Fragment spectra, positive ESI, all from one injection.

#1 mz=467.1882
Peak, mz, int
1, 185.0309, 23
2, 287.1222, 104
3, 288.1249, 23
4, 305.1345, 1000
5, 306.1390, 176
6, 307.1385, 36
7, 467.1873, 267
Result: Ion C21H32NaO10+, likely [M+Na]+ of C21H32O10; structure open. (p = 0.98). tR 94 s.
Peak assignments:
- m/z 467.1873 C21H32NaO10+ (precursor)
- m/z 305.1345 C15H22NaO5+ (loss of C6H10O5)

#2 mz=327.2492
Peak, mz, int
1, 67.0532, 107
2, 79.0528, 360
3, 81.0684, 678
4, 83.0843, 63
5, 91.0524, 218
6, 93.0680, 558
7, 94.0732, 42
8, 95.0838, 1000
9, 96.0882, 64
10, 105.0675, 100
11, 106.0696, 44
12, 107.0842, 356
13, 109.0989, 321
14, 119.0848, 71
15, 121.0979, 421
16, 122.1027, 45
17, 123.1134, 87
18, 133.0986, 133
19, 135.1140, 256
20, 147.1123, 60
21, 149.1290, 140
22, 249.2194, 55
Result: Level 4: C17H36O4 | [M+Na]+. tR 408 s.
Peak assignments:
- m/z 249.2194 C15H30NaO+ (loss of C2H6O3)
- m/z 119.0848 C9H11+

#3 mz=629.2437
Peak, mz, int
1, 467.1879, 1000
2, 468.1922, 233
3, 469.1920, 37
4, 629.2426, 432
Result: Ion C27H42NaO15+, likely [M+Na]+ of C27H42O15; structure open. (p = 0.95). tR 47 s.
Peak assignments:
- m/z 629.2426 C27H42NaO15+ (precursor)
- m/z 467.1879 C21H32NaO10+ (loss of C6H10O5)

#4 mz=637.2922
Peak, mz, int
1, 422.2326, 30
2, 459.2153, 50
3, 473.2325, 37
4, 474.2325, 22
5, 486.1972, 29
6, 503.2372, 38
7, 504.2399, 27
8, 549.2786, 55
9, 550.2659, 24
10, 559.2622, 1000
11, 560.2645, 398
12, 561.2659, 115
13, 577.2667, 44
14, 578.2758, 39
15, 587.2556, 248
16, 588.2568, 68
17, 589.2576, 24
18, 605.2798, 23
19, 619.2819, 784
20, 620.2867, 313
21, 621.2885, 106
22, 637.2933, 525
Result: Level 4: C35H41FN2O8 | [M+H]+. tR 567 s.
Peak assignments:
- m/z 637.2933 C35H42FN2O8+ (precursor)
- m/z 619.2819 C35H40FN2O7+ (loss of H2O)
- m/z 587.2556 C34H36FN2O6+ (loss of CH6O2)
- m/z 559.2622 C33H36FN2O5+ (loss of C2H6O3)
- m/z 549.2786 C32H38FN2O5+ (loss of C3H4O3)

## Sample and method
Source given for the study: food metagenome
Mass spectrometer: maXis
Study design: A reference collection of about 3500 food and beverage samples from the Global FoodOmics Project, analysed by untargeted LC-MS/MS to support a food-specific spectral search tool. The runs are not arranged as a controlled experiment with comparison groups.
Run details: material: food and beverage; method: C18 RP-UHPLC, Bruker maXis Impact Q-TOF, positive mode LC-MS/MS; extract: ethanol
Study: Global Foodomics dataset 3500
